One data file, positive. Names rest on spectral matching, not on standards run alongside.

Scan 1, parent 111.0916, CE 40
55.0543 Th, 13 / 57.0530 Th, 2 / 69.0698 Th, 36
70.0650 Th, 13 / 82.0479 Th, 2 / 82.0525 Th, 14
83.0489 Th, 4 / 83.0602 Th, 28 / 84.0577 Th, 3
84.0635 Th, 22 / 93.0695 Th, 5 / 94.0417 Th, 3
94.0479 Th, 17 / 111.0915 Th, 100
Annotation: Composition C6H11N2+; not identified further. (p = 0.99). RT = 9.7 min.
Peak formulas, by exact mass: 55.0543: C4H7+ loss of C2H4N2; 69.0698: C5H9+ loss of CH2N2; 70.0650: C4H8N+ loss of C2H3N; 83.0602: C4H7N2+ loss of C2H4; 111.0915: C6H11N2+ (precursor)

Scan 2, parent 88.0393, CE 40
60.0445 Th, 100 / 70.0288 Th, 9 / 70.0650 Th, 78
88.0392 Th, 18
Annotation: Composition C3H6NO2+; not identified further. May be an in-source fragment. (p = 1.00). RT = 9.7 min.
Peak formulas, by exact mass: 60.0445: C2H6NO+ loss of CO; 70.0288: C3H4NO+ loss of H2O; 88.0392: C3H6NO2+ (precursor)

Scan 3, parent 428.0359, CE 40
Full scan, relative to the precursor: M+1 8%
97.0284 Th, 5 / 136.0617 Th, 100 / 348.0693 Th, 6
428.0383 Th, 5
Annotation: Composition C10H16N5O10P2+; not identified further. (p = 1.00). RT = 9.7 min.
Peak formulas, by exact mass: 97.0284: C5H5O2+; 136.0617: C5H6N5+; 348.0693: C10H15N5O7P+ loss of HPO3; 428.0383: C10H16N5O10P2+ (precursor)

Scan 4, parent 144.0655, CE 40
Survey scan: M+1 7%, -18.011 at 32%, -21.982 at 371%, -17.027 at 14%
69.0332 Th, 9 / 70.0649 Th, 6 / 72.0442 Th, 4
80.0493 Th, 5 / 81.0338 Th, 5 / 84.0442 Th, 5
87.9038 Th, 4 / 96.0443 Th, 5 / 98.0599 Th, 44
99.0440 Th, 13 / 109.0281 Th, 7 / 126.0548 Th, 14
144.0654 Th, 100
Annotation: Composition C6H10NO3+; not identified further. May be an in-source fragment. (p = 0.99). RT = 9.7 min.
Peak formulas, by exact mass: 69.0332: C4H5O+ loss of C2H5NO2; 70.0649: C4H8N+ loss of C2H2O3; 72.0442: C3H6NO+ loss of C3H4O2; 80.0493: C5H6N+ loss of CH2O2 + H2O; 81.0338: C5H5O+ loss of CH5NO2; 84.0442: C4H6NO+ loss of C2H4O2; 96.0443: C5H6NO+ loss of CH4O2; 98.0599: C5H8NO+ loss of CH2O2; 99.0440: C5H7O2+ loss of CH3NO; 109.0281: C6H5O2+ loss of H2O + NH3; 126.0548: C6H8NO2+ loss of H2O; 144.0654: C6H10NO3+ (precursor)

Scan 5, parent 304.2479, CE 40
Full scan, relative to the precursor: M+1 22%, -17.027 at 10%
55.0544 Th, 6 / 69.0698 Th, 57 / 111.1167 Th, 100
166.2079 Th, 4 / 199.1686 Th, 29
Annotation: Composition C16H34NO4+; not identified further. Likely class: Carboxylic acids and derivatives. (p = 1.00). RT = 9.7 min.
Peak formulas, by exact mass: 55.0544: C4H7+; 69.0698: C5H9+; 111.1167: C8H15+; 199.1686: C12H23O2+

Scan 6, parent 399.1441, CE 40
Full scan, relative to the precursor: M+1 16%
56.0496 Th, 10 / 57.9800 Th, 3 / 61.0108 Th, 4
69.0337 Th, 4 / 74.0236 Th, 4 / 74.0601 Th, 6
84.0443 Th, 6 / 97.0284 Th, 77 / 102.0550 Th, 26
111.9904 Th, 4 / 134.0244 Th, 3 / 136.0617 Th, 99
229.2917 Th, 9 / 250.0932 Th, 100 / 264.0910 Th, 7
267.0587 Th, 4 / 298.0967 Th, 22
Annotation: C15H23N6O5S, seen as [M]+. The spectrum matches S-adenosyl-L-methionine, C[S+](CCC(N)C(=O)O)CC1OC(n2cnc3c(N)ncnc32)C(O)C1O (MSI level 2). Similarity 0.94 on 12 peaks. RT = 9.7 min.
Peak formulas, by exact mass: 56.0496: C3H6N+; 61.0108: C2H5S+; 69.0337: C4H5O+; 74.0236: C2H4NO2+; 74.0601: C3H8NO+; 84.0443: C4H6NO+; 97.0284: C5H5O2+; 102.0550: C4H8NO2+ (*CCC(N)C(=O)O); 136.0617: C5H6N5+ protonated adenine; 250.0932: C10H12N5O3+ (*CC1OC(n2cnc3c(N)ncnc32)C(O)C1O); 264.0910: C11H14N5OS+; 298.0967: C11H16N5O3S+

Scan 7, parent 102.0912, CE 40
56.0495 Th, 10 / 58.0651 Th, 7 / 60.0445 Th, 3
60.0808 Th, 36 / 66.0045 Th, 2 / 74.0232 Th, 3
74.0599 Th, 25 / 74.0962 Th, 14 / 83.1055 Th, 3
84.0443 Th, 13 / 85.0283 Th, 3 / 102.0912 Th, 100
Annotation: Composition C5H12NO+; not identified further. (p = 1.00). RT = 9.7 min.
Peak formulas, by exact mass: 56.0495: C3H6N+ loss of C2H6O; 58.0651: C3H8N+ loss of C2H4O; 60.0445: C2H6NO+ loss of C3H6; 60.0808: C3H10N+ loss of C2H2O; 74.0599: C3H8NO+ loss of C2H4; 74.0962: C4H12N+ loss of CO; 102.0912: C5H12NO+ (precursor)

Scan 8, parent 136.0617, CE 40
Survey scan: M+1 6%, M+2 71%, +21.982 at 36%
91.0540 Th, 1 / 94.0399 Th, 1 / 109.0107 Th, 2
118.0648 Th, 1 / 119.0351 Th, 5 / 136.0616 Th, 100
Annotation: Composition C5H6N5+; not identified further. May be an in-source fragment. (p = 1.00). RT = 9.7 min.
Peak formulas, by exact mass: 94.0399: C4H4N3+ loss of CH2N2; 119.0351: C5H3N4+ loss of NH3; 136.0616: C5H6N5+ (precursor)

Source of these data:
Instrument: Thermo Q Exactive HF-X Orbitrap
This injection: method: data-dependent MS/MS, positive mode; run type: pooled QC; material: Brain; chromatography: HILIC; SeQuant ZIC- pHILIC (150 x 2.1mm,5um)
Data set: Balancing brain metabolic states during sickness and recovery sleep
